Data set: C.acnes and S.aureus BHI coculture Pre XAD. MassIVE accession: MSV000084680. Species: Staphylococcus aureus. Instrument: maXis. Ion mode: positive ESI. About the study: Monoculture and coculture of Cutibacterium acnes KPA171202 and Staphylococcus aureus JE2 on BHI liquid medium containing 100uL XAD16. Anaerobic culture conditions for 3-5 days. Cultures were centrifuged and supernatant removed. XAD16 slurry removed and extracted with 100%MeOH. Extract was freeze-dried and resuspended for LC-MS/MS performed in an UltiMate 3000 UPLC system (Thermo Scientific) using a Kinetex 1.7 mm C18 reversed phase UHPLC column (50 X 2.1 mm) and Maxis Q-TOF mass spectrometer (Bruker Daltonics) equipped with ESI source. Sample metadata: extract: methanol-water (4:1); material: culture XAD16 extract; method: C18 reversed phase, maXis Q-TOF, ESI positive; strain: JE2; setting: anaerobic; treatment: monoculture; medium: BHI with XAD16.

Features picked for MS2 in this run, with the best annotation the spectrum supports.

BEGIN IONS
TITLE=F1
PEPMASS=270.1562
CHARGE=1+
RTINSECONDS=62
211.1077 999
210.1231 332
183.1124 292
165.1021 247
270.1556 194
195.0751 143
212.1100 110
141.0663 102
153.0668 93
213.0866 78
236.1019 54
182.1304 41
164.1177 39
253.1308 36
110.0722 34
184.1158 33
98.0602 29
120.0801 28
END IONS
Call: C11H20N5O3+; most likely C11H19N5O3 as [M+H]+. No structure assigned.
Peak assignments: 270.1556 C11H20N5O3+ (precursor) | 211.1077 C10H15N2O3+ (loss of CH5N3) | 210.1231 C10H16N3O2+ (loss of CH4N2O) | 183.1124 C9H15N2O2+ (loss of C2H5N3O) | 165.1021 C9H13N2O+ (loss of C2H7N3O2) | 141.0663 C6H9N2O2+ (loss of C5H11N3O)
Possible structures for C11H19N5O3 [M+H]+ (probability): 20% N=C(N)NCCCC1NC(=O)C2CC(O)CN2C1=O (in silico) | 80% something else

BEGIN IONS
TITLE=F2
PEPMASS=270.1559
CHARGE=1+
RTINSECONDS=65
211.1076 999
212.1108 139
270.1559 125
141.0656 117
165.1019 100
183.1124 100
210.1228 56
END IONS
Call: C11H20N5O3+; most likely C11H19N5O3 as [M+H]+. No structure assigned. Class: Carboxylic acids and derivatives.
Peak assignments: 270.1559 C11H20N5O3+ (precursor) | 211.1076 C10H15N2O3+ (loss of CH5N3) | 210.1228 C10H16N3O2+ (loss of CH4N2O) | 183.1124 C9H15N2O2+ (loss of C2H5N3O) | 165.1019 C9H13N2O+ (loss of C2H7N3O2) | 141.0656 C6H9N2O2+ (loss of C5H11N3O)
Possible structures for C11H19N5O3 [M+H]+ (probability): 15% N=C(N)NCCCC1NC(=O)C2CC(O)CN2C1=O (in silico) | 3% NC(N)=NCCCC1NC2CCC(C(=O)O)N2C1=O (in silico) | 82% something else

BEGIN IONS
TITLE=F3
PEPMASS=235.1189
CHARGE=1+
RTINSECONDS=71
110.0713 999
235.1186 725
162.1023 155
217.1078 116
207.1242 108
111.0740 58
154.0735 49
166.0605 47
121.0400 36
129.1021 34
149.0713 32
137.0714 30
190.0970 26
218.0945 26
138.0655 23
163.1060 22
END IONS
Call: Ion formula C11H15N4O2+; adduct and structure open.
Peak assignments: 235.1186 C11H15N4O2+ (precursor) | 217.1078 C11H13N4O+ (loss of H2O) | 207.1242 C10H15N4O+ (loss of CO) | 166.0605 C7H8N3O2+ (loss of C4H7N) | 162.1023 C9H12N3+ (loss of C2H3NO2) | 110.0713 C5H8N3+ (loss of C6H7NO2)

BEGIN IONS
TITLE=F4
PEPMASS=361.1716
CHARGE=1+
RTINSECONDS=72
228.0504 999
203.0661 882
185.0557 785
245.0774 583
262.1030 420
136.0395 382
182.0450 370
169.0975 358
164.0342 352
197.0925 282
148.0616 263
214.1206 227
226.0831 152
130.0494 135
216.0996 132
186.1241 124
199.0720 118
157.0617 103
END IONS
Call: C14H25N4O7+; most likely C14H24N4O7 as [M+H]+. No structure assigned.
Peak assignments: 262.1030 C9H16N3O6+ (loss of C5H9NO) | 245.0774 C9H13N2O6+ (loss of C5H12N2O) | 228.0504 C9H10NO6+ (loss of C5H15N3O) | 203.0661 C7H11N2O5+ (loss of C7H14N2O2) | 199.0720 C8H11N2O4+ (loss of C6H14N2O3) | 197.0925 C9H13N2O3+ (loss of C5H12N2O4) | 186.1241 C8H16N3O2+ (loss of C6H9NO5) | 185.0557 C7H9N2O4+ (loss of C7H16N2O3) | 182.0450 C8H8NO4+ (loss of C6H17N3O3) | 169.0975 C8H13N2O2+ (loss of C6H12N2O5) | 164.0342 C8H6NO3+ (loss of C6H19N3O4) | 136.0395 C7H6NO2+ | 130.0494 C5H8NO3+
Possible structures for C14H24N4O7 [M+H]+ (probability): 47% Val-Asn-Glu, CC(C)C(N)C(=O)NC(CC(N)=O)C(=O)NC(CCC(=O)O)C(=O)O | 53% something else

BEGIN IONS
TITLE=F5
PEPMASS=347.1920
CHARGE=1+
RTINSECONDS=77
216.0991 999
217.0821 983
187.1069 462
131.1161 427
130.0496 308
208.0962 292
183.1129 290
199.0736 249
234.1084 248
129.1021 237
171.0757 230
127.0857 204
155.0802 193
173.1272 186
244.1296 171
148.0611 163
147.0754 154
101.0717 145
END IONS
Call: C14H27N4O6+; most likely C14H26N4O6 as [M+H]+. No structure assigned.
Peak assignments: 244.1296 C10H18N3O4+ (loss of C4H9NO2) | 234.1084 C8H16N3O5+ (loss of C6H11NO) | 217.0821 C8H13N2O5+ (loss of C6H14N2O) | 208.0962 C11H14NO3+ (loss of C3H13N3O3) | 199.0736 C11H9N3O+• | 187.1069 C8H15N2O3+ (loss of C6H12N2O3) | 183.1129 C9H15N2O2+ (loss of C5H12N2O4) | 173.1272 C8H17N2O2+ (loss of C6H10N2O4) | 171.0757 C7H11N2O3+ (loss of C7H16N2O3) | 155.0802 C7H11N2O2+ (loss of C7H16N2O4) | 148.0611 C5H10NO4+ (loss of C9H17N3O2) | 147.0754 C5H11N2O3+ | 130.0496 C5H8NO3+ | 129.1021 C6H13N2O+ | 127.0857 C6H11N2O+ | 101.0717 C4H9N2O+
Possible structures for C14H26N4O6 [M+H]+ (probability): 9% Ile-Gln-Ser, CCC(C)C(N)C(=O)NC(CCC(N)=O)C(=O)NC(CO)C(=O)O | 6% Leu-Gln-Ser, CC(C)CC(N)C(=O)NC(CCC(N)=O)C(=O)NC(CO)C(=O)O | 85% something else

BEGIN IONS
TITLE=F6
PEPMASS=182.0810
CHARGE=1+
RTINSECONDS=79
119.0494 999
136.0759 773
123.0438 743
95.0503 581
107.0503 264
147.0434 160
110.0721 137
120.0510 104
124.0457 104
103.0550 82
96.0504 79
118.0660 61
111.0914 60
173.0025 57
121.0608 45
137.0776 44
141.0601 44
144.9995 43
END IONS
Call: [M+H]+ of C9H11NO3: Tyrosine, NC(Cc1ccc(O)cc1)C(=O)O. Class: Carboxylic acids and derivatives.
Peak assignments: 147.0434 C9H7O2+ (loss of H2O + NH3) | 136.0759 C8H10NO+ tyrosine immonium | 123.0438 C7H7O2+ (loss of C2H5NO) | 119.0494 C8H7O+ (loss of CH5NO2) | 118.0660 C8H8N+ (loss of CH2O2 + H2O) | 103.0550 C8H7+ (loss of CH5NO3)
Possible structures for C9H11NO3 [M+H]+ (probability): 96% Tyrosine, NC(Cc1ccc(O)cc1)C(=O)O | 4% something else

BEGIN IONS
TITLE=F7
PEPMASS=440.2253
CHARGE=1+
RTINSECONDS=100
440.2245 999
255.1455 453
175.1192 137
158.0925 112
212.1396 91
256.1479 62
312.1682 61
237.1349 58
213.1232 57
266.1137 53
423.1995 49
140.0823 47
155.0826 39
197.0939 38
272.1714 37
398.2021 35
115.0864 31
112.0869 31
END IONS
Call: C18H30N7O6+; most likely C18H29N7O6 as [M+H]+. No structure assigned.
Peak assignments: 440.2245 C18H30N7O6+ (precursor) | 423.1995 C18H27N6O6+ (loss of NH3) | 398.2021 C17H28N5O6+ (loss of CH2N2) | 272.1714 C11H22N5O3+ (loss of C7H8N2O3) | 266.1137 C12H16N3O4+ (loss of C6H14N4O2) | 255.1455 C11H19N4O3+ (loss of C7H11N3O3) | 237.1349 C11H17N4O2+ | 213.1232 C10H17N2O3+ | 212.1396 C10H18N3O2+ | 175.1192 C6H15N4O2+ | 158.0925 C6H12N3O2+ | 140.0823 C6H10N3O+ | 115.0864 C5H11N2O+ | 112.0869 C5H10N3+
Possible structures for C18H29N7O6 [M+H]+ (probability): 16% N=C(N)NCCCC(NC(=O)C1CCCN1C(=O)CNC(=O)C1CCC(=O)N1)C(=O)O (in silico) | 84% something else

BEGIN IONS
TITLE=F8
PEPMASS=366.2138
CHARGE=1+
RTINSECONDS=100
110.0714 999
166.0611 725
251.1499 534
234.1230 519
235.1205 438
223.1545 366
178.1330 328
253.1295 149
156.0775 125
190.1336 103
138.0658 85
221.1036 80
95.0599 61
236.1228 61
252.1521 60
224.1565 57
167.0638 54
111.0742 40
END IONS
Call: C17H28N5O4+; most likely C17H27N5O4 as [M+H]+. No structure assigned.
Peak assignments: 253.1295 C11H17N4O3+ (loss of C6H11NO) | 251.1499 C12H19N4O2+ (loss of C5H9NO2) | 235.1205 C13H17NO3+• | 234.1230 C12H16N3O2+ (loss of C5H12N2O2) | 223.1545 C11H19N4O+ (loss of C6H9NO3) | 221.1036 C10H13N4O2+ (loss of C7H15NO2) | 190.1336 C11H16N3+ (loss of C6H12N2O4) | 178.1330 C10H16N3+ (loss of C7H12N2O4) | 166.0611 C7H8N3O2+ | 156.0775 C6H10N3O2+ | 138.0658 C6H8N3O+ | 110.0714 C5H8N3+ | 95.0599 C5H7N2+
Possible structures for C17H27N5O4 [M+H]+ (probability): 47% CC(C)CC(N)C(=O)NC(Cc1cnc[nH]1)C(=O)N1CCCC1C(=O)O | 11% CCC(C)C(N)C(=O)NC(Cc1cnc[nH]1)C(=O)N1CCCC1C(=O)O | 42% something else

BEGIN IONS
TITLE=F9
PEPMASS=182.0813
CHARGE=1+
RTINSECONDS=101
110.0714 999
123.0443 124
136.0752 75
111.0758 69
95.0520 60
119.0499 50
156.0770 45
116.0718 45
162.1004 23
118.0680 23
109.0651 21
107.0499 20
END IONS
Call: Tentative composition C9H12NO3+.
Peak assignments: 136.0752 C8H10NO+ (loss of CH2O2) | 123.0443 C7H7O2+ (loss of C2H5NO) | 119.0499 C8H7O+ (loss of CH5NO2)

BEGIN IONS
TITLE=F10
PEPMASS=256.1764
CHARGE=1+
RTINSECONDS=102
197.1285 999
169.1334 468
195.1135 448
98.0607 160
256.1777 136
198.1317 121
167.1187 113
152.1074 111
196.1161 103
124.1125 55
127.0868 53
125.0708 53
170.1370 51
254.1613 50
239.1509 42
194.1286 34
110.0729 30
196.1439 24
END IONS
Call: C11H22N5O2+; most likely C11H21N5O2 as [M+H]+. No structure assigned.
Peak assignments: 256.1777 C11H22N5O2+ (precursor) | 239.1509 C11H19N4O2+ (loss of NH3) | 197.1285 C10H17N2O2+ (loss of CH5N3) | 195.1135 C10H15N2O2+ (loss of CH7N3) | 169.1334 C9H17N2O+ (loss of C2H5N3O) | 167.1187 C9H15N2O+ (loss of C2H7N3O) | 152.1074 C9H14NO+ (loss of C2H8N4O) | 127.0868 C6H11N2O+ (loss of C5H11N3O) | 125.0708 C6H9N2O+ (loss of C5H13N3O) | 124.1125 C8H14N+ (loss of C3H8N4O2) | 98.0607 C5H8NO+ (loss of C6H14N4O)
Possible structures for C11H21N5O2 [M+H]+ (probability): 17% CC(C)C1NC(=O)C(CCCNC(=N)N)NC1=O (in silico) | 83% something else

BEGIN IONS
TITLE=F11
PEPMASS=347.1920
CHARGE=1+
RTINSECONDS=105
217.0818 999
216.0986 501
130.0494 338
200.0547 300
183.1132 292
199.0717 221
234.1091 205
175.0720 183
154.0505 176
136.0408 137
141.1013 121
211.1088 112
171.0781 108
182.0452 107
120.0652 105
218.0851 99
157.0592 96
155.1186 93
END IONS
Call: C14H27N4O6+; most likely C14H26N4O6 as [M+H]+. No structure assigned.
Peak assignments: 234.1091 C8H16N3O5+ (loss of C6H11NO) | 217.0818 C8H13N2O5+ (loss of C6H14N2O) | 216.0986 C8H14N3O4+ (loss of C6H13NO2) | 211.1088 C10H15N2O3+ (loss of C4H12N2O3) | 200.0547 C8H10NO5+ (loss of C6H17N3O) | 199.0717 C8H11N2O4+ (loss of C6H16N2O2) | 183.1132 C9H15N2O2+ (loss of C5H12N2O4) | 182.0452 C8H8NO4+ (loss of C6H19N3O2) | 175.0720 C6H11N2O4+ (loss of C8H16N2O2) | 171.0781 C10H9N3+• | 155.1186 C8H15N2O+ (loss of C6H12N2O5) | 154.0505 C7H8NO3+ (loss of C7H19N3O3) | 141.1013 C7H13N2O+ | 130.0494 C5H8NO3+ | 120.0652 C4H10NO3+
Possible structures for C14H26N4O6 [M+H]+ (probability): 10% Ile-Asn-Thr, CCC(C)C(N)C(=O)NC(CC(N)=O)C(=O)NC(C(=O)O)C(C)O | 8% Leu-Asn-Thr, CC(C)CC(N)C(=O)NC(CC(N)=O)C(=O)NC(C(=O)O)C(C)O | 82% something else

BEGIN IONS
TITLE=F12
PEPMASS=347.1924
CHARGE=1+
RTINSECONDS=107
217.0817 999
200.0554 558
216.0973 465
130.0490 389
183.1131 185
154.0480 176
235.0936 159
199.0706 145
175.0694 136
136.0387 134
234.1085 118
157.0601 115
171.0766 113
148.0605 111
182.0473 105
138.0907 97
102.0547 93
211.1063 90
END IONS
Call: C14H27N4O6+; most likely C14H26N4O6 as [M+H]+. No structure assigned. Class: Polypeptides.
Peak assignments: 235.0936 C8H15N2O6+ (loss of C6H12N2) | 234.1085 C8H16N3O5+ (loss of C6H11NO) | 217.0817 C8H13N2O5+ (loss of C6H14N2O) | 216.0973 C8H14N3O4+ (loss of C6H13NO2) | 211.1063 C10H15N2O3+ (loss of C4H12N2O3) | 200.0554 C8H10NO5+ (loss of C6H17N3O) | 199.0706 C8H11N2O4+ (loss of C6H16N2O2) | 183.1131 C9H15N2O2+ (loss of C5H12N2O4) | 182.0473 C11H6N2O+• | 171.0766 C7H11N2O3+ (loss of C7H16N2O3) | 157.0601 C6H9N2O3+ (loss of C8H18N2O3) | 148.0605 C5H10NO4+ (loss of C9H17N3O2) | 138.0907 C8H12NO+ | 136.0387 C7H6NO2+ | 130.0490 C5H8NO3+ | 102.0547 C4H8NO2+
Possible structures for C14H26N4O6 [M+H]+ (probability): 10% Ile-Asn-Thr, CCC(C)C(N)C(=O)NC(CC(N)=O)C(=O)NC(C(=O)O)C(C)O | 8% Leu-Asn-Thr, CC(C)CC(N)C(=O)NC(CC(N)=O)C(=O)NC(C(=O)O)C(C)O | 82% something else

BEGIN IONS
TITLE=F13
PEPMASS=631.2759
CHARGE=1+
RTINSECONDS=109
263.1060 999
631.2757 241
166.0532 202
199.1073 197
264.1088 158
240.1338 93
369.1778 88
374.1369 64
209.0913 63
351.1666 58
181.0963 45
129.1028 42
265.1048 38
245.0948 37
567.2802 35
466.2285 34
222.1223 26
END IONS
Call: C26H43N6O10S+; most likely C26H42N6O10S as [M+H]+. No structure assigned. Class: Polypeptides.
Peak assignments: 631.2757 C26H43N6O10S+ (precursor) | 240.1338 C11H18N3O3+ | 209.0913 C10H13N2O3+ | 199.1073 C9H15N2O3+ | 181.0963 C9H13N2O2+ | 166.0532 C5H12NO3S+ | 129.1028 C6H13N2O+
Possible structures for C26H42N6O10S [M+H]+ (probability): 23% CS(=O)CCC(NC(=O)C1CCCN1C(=O)C(CCC(=O)O)NC(=O)C(CCCCN)NC(=O)C1CCC(=O)N1)C(=O)O (in silico) | 77% something else

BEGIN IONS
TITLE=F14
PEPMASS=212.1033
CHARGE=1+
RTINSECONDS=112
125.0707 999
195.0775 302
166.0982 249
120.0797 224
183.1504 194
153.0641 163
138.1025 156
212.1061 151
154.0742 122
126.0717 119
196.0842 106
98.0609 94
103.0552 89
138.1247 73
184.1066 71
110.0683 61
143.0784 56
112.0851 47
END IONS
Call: C9H14N3O3+; most likely C9H13N3O3 as [M+H]+. No structure assigned.
Peak assignments: 196.0842 C9H12N2O3+• | 195.0775 C9H11N2O3+ (loss of NH3) | 184.1066 C8H14N3O2+ (loss of CO) | 166.0982 C8H12N3O+ (loss of CH2O2) | 154.0742 C7H10N2O2+• | 138.1025 C7H12N3+ (loss of C2H2O3) | 125.0707 C6H9N2O+ (loss of C3H5NO2) | 120.0797 C8H10N+ (loss of CH4N2O3) | 103.0552 C8H7+ (loss of CH7N3O3) | 98.0609 C5H8NO+ (loss of C4H6N2O2)
Possible structures for C9H13N3O3 [M+H]+ (probability): 6% NC(=O)CC1NC(=O)C2CCCN2C1=O (in silico) | 4% 2-amino-3-(4,6-dimethyl-2-oxopyrimidin-1-yl)propanoic acid, Cc1cc(C)n(CC(N)C(=O)O)c(=O)n1 | 90% something else

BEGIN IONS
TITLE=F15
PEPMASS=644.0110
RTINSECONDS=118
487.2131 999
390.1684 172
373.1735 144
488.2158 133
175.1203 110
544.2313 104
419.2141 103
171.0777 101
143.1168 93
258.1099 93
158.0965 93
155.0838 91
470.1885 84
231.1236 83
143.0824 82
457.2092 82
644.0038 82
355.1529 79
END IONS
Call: Not annotated.

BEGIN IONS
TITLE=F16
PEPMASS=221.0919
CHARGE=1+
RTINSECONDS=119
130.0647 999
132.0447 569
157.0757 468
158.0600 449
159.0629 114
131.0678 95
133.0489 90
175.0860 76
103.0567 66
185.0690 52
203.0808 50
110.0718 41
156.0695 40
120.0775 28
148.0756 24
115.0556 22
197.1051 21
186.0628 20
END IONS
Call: C11H13N2O3+; most likely C11H12N2O3 as [M+H]+. No structure assigned.
Peak assignments: 203.0808 C11H11N2O2+ (loss of H2O) | 175.0860 C10H11N2O+ (loss of CH2O2) | 158.0600 C10H8NO+ (loss of CH5NO2) | 157.0757 C10H9N2+ (loss of CH2O2 + H2O) | 132.0447 C8H6NO+ (loss of C3H7NO2) | 130.0647 C9H8N+ (loss of C2H5NO3)
Possible structures for C11H12N2O3 [M+H]+ (probability): 25% Oxindolylalanine, NC(CC1C(=O)Nc2ccccc21)C(=O)O | 5% 2-amino-3-(3-hydroxyindol-3-yl)propanoic acid, NC(CC1(O)C=Nc2ccccc21)C(=O)O | 4% 2-(3-amino-2-oxo-3,4-dihydro-1H-quinolin-4-yl)acetic acid, NC1C(=O)Nc2ccccc2C1CC(=O)O | 3% NC1CC2(O)C(O)c3ccccc3N2C1=O (in silico) | 63% something else

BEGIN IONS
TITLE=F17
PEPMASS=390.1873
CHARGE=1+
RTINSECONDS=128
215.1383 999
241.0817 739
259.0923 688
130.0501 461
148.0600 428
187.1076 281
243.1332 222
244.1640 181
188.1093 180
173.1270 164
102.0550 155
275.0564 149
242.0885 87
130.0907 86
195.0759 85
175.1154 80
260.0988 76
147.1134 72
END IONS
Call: C16H28N3O8+; most likely C16H27N3O8 as [M+H]+. No structure assigned. Class: Polypeptides.
Peak assignments: 259.0923 C10H15N2O6+ (loss of C6H13NO2) | 244.1640 C11H22N3O3+ (loss of C5H6O5) | 243.1332 C11H19N2O4+ (loss of C5H9NO4) | 241.0817 C10H13N2O5+ (loss of C6H15NO3) | 215.1383 C10H19N2O3+ (loss of C6H9NO5) | 195.0759 C9H11N2O3+ (loss of C7H17NO5) | 187.1076 C8H15N2O3+ | 148.0600 C5H10NO4+ | 147.1134 C6H15N2O2+ | 130.0501 C5H8NO3+ | 102.0550 C4H8NO2+
Possible structures for C16H27N3O8 [M+H]+ (probability): 8% Ile-Glu-Glu, CCC(C)C(N)C(=O)NC(CCC(=O)O)C(=O)NC(CCC(=O)O)C(=O)O | 8% Leu-Glu-Glu, CC(C)CC(N)C(=O)NC(CCC(=O)O)C(=O)NC(CCC(=O)O)C(=O)O | 84% something else

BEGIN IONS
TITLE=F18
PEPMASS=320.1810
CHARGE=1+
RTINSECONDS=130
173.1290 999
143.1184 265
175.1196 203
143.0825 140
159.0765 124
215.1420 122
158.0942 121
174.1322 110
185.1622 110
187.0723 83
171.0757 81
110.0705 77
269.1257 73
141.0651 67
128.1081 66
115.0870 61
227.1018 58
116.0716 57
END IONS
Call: C13H26N3O6+; most likely C13H25N3O6 as [M+H]+. No structure assigned.
Peak assignments: 227.1018 C10H15N2O4+ (loss of C3H11NO2) | 187.0723 C7H11N2O4+ (loss of C6H15NO2) | 173.1290 C8H17N2O2+ (loss of C5H9NO4) | 171.0757 C7H11N2O3+ (loss of C6H15NO3) | 159.0765 C6H11N2O3+ (loss of C7H15NO3) | 143.1184 C7H15N2O+ (loss of C6H11NO5) | 141.0651 C6H9N2O2+ (loss of C7H17NO4) | 115.0870 C5H11N2O+ | 110.0705 C5H8N3+

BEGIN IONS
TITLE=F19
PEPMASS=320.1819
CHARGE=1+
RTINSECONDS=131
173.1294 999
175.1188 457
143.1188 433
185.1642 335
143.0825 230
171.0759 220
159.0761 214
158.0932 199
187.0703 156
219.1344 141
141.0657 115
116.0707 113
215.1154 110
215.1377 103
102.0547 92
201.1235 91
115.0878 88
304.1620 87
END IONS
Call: C13H26N3O6+; most likely C13H25N3O6 as [M+H]+. No structure assigned.
Peak assignments: 219.1344 C9H19N2O4+ (loss of C4H7NO2) | 215.1377 C10H19N2O3+ (loss of C3H7NO3) | 201.1235 C9H17N2O3+ (loss of C4H9NO3) | 187.0703 C7H11N2O4+ (loss of C6H15NO2) | 185.1642 C10H21N2O+ (loss of C3H5NO5) | 173.1294 C8H17N2O2+ (loss of C5H9NO4) | 171.0759 C7H11N2O3+ (loss of C6H15NO3) | 159.0761 C6H11N2O3+ (loss of C7H15NO3) | 143.1188 C7H15N2O+ (loss of C6H11NO5) | 141.0657 C6H9N2O2+ (loss of C7H17NO4) | 116.0707 C5H10NO2+ | 102.0547 C4H8NO2+

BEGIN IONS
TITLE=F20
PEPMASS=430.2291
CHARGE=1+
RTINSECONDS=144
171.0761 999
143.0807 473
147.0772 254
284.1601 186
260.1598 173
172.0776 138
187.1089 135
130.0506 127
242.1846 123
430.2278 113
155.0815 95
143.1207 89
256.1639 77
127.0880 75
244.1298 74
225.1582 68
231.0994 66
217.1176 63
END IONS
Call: C18H32N5O7+; most likely C18H31N5O7 as [M+H]+. No structure assigned.
Peak assignments: 430.2278 C18H32N5O7+ (precursor) | 284.1601 C13H22N3O4+ (loss of C5H10N2O3) | 260.1598 C11H22N3O4+ (loss of C7H10N2O3) | 256.1639 C12H22N3O3+ (loss of C6H10N2O4) | 244.1298 C10H18N3O4+ (loss of C8H14N2O3) | 242.1846 C12H24N3O2+ (loss of C6H8N2O5) | 217.1176 C9H17N2O4+ | 187.1089 C11H13N3+• | 171.0761 C7H11N2O3+ | 155.0815 C7H11N2O2+ | 147.0772 C5H11N2O3+ | 143.0807 C6H11N2O2+ | 130.0506 C5H8NO3+

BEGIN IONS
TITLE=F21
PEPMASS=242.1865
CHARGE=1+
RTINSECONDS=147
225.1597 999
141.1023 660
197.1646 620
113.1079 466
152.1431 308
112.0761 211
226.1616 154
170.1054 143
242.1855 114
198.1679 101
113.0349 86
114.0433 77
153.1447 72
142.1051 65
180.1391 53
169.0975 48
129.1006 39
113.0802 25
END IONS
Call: C12H24N3O2+; most likely C12H23N3O2 as [M+H]+. No structure assigned.
Peak assignments: 242.1855 C12H24N3O2+ (precursor) | 225.1597 C12H21N2O2+ (loss of NH3) | 197.1646 C11H21N2O+ (loss of CH3NO) | 180.1391 C11H18NO+ (loss of CH6N2O) | 169.0975 C8H13N2O2+ (loss of C4H11N) | 152.1431 C10H18N+ (loss of C2H6N2O2) | 141.1023 C7H13N2O+ (loss of C5H11NO) | 113.1079 C6H13N2+ (loss of C6H11NO2) | 113.0349 C4H5N2O2+ (loss of C8H19N) | 112.0761 C6H10NO+ (loss of C6H14N2O)
Possible structures for C12H23N3O2 [M+H]+ (probability): 25% 3-(4-aminobutyl)-6-(2-methylpropyl)piperazine-2,5-dione, CC(C)CC1NC(=O)C(CCCCN)NC1=O | 6% 3-(4-aminobutyl)-6-[(2S)-butan-2-yl]piperazine-2,5-dione, CCC(C)C1NC(=O)C(CCCCN)NC1=O (in silico) | 69% something else

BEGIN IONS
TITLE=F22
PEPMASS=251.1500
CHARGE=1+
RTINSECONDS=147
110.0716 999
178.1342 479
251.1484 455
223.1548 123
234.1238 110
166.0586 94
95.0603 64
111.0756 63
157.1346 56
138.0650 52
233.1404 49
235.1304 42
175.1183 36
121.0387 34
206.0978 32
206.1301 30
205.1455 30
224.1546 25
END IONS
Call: Ion formula C12H19N4O2+; adduct and structure open. Class: Carboxylic acids and derivatives.
Peak assignments: 251.1484 C12H19N4O2+ (precursor) | 234.1238 C12H16N3O2+ (loss of NH3) | 233.1404 C12H17N4O+ (loss of H2O) | 223.1548 C11H19N4O+ (loss of CO) | 178.1342 C10H16N3+ (loss of C2H3NO2) | 138.0650 C6H8N3O+ (loss of C6H11NO) | 110.0716 C5H8N3+ (loss of C7H11NO2) | 95.0603 C5H7N2+ (loss of C7H12N2O2)

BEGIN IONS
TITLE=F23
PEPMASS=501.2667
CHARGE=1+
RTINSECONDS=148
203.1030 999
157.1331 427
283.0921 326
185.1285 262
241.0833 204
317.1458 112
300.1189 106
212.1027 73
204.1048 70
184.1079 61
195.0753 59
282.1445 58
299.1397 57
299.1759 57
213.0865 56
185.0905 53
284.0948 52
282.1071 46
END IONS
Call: C21H37N6O8+; most likely C21H36N6O8 as [M+H]+. No structure assigned.
Peak assignments: 317.1458 C12H21N4O6+ (loss of C9H16N2O2) | 300.1189 C12H18N3O6+ | 299.1759 C18H23N2O2+ | 283.0921 C12H15N2O6+ | 282.1445 C13H20N3O4+ | 282.1071 C12H16N3O5+ | 213.0865 C9H13N2O4+ | 212.1027 C9H14N3O3+ | 195.0753 C9H11N2O3+ | 185.1285 C9H17N2O2+ | 184.1079 C8H14N3O2+ | 157.1331 C8H17N2O+
Possible structures for C21H36N6O8 [M+H]+ (probability): 7% CC(C)CC(NC(=O)C(C)N)C(=O)NC(CC(N)=O)C(=O)N1CCCC1C(=O)NC(CO)C(=O)O (in silico) | 4% CCC(C)C(NC(=O)C(C)N)C(=O)NC(CC(N)=O)C(=O)N1CCCC1C(=O)NC(CO)C(=O)O (in silico) | 89% something else

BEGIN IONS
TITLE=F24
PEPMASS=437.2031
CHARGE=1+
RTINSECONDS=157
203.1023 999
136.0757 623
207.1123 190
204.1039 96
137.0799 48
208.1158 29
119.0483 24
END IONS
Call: C20H29N4O7+; most likely C20H28N4O7 as [M+H]+. No structure assigned.
Peak assignments: 207.1123 C11H15N2O2+ | 203.1023 C8H15N2O4+ | 136.0757 C8H10NO+
Possible structures for C20H28N4O7 [M+H]+ (probability): 21% CC(N)C(=O)NC(Cc1ccc(O)cc1)C(=O)N1CCCC1C(=O)NC(CO)C(=O)O (in silico) | 79% something else

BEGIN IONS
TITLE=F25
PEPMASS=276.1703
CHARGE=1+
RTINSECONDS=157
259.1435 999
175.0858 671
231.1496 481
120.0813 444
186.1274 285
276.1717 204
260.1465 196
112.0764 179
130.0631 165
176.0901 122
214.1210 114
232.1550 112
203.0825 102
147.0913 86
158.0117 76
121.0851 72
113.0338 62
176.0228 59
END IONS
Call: Ion formula C15H22N3O2+; adduct and structure open.
Peak assignments: 276.1717 C15H22N3O2+ (precursor) | 259.1435 C15H19N2O2+ (loss of NH3) | 231.1496 C14H19N2O+ (loss of CH3NO) | 214.1210 C14H16NO+ (loss of CH6N2O) | 203.0825 C11H11N2O2+ (loss of C4H11N) | 186.1274 C13H16N+ (loss of C2H6N2O2) | 175.0858 C10H11N2O+ (loss of C5H11NO) | 147.0913 C9H11N2+ (loss of C6H11NO2) | 120.0813 C8H10N+ (loss of C7H12N2O2) | 113.0338 C4H5N2O2+ (loss of C11H17N) | 112.0764 C6H10NO+ (loss of C9H12N2O)
Possible structures for C15H21N3O2 [M+H]+ (probability): 18% 3-(4-aminobutyl)-6-benzylpiperazine-2,5-dione, NCCCCC1NC(=O)C(Cc2ccccc2)NC1=O | 3% CC(C)(N)CC1NC(=O)C(Cc2ccccc2)NC1=O (in silico) | 79% something else

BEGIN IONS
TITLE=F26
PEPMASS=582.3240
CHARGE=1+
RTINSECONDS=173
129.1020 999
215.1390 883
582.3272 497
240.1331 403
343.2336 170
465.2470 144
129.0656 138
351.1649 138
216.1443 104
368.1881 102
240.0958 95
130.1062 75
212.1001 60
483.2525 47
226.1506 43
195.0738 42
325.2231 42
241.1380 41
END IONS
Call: C26H44N7O8+; most likely C26H43N7O8 as [M+H]+. No structure assigned.
Peak assignments: 582.3272 C26H44N7O8+ (precursor) | 483.2525 C21H35N6O7+ (loss of C5H9NO) | 368.1881 C11H26N7O7+ | 351.1649 C16H23N4O5+ | 343.2336 C16H31N4O4+ | 240.1331 C11H18N3O3+ | 226.1506 C6H20N5O4+ | 215.1390 C10H19N2O3+ | 129.1020 C6H13N2O+ | 129.0656 C5H9N2O2+

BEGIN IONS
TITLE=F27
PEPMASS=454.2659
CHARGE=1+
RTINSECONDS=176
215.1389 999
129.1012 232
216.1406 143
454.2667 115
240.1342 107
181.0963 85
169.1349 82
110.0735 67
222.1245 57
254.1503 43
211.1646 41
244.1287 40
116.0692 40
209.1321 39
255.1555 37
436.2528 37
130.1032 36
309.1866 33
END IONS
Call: C21H36N5O6+; most likely C21H35N5O6 as [M+H]+. No structure assigned.
Peak assignments: 454.2667 C21H36N5O6+ (precursor) | 254.1503 C12H20N3O3+ | 244.1287 C10H18N3O4+ | 240.1342 C11H18N3O3+ | 222.1245 C11H16N3O2+ | 215.1389 C10H19N2O3+ | 181.0963 C9H13N2O2+ | 129.1012 C6H13N2O+
Possible structures for C21H35N5O6 [M+H]+ (probability): 22% CC(C)C(NC(=O)C1CCCN1C(=O)C(CCCCN)NC(=O)C1CCC(=O)N1)C(=O)O (in silico) | 78% something else

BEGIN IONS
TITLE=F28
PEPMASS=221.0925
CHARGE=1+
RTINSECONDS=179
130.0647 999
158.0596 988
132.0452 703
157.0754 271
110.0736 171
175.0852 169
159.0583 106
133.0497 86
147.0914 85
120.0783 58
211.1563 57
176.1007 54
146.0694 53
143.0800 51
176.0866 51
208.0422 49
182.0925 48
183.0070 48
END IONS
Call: C11H13N2O3+; most likely C11H12N2O3 as [M+H]+. No structure assigned.
Peak assignments: 175.0852 C10H11N2O+ (loss of CH2O2) | 158.0596 C10H8NO+ (loss of CH5NO2) | 157.0754 C10H9N2+ (loss of CH2O2 + H2O) | 147.0914 C9H11N2+ (loss of C2H2O3) | 132.0452 C8H6NO+ (loss of C3H7NO2) | 130.0647 C9H8N+ (loss of C2H5NO3)
Possible structures for C11H12N2O3 [M+H]+ (probability): 48% Oxindolylalanine, NC(CC1C(=O)Nc2ccccc21)C(=O)O | 3% 2-amino-3-(3-hydroxyindol-3-yl)propanoic acid, NC(CC1(O)C=Nc2ccccc21)C(=O)O | 3% NC1CC2(O)C(O)c3ccccc3N2C1=O (in silico) | 46% something else

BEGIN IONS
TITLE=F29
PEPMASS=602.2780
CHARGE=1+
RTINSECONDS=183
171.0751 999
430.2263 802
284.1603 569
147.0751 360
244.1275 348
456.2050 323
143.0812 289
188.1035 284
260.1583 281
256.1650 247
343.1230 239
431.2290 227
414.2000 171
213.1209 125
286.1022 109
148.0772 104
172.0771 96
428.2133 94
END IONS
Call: C24H40N7O11+; most likely C24H39N7O11 as [M+H]+. No structure assigned.
Peak assignments: 456.2050 C14H30N7O10+ (loss of C10H10O) | 286.1022 C11H16N3O6+ | 256.1650 C12H22N3O3+ | 213.1209 C8H15N5O2+• | 188.1035 C7H14N3O3+ | 143.0812 C6H11N2O2+
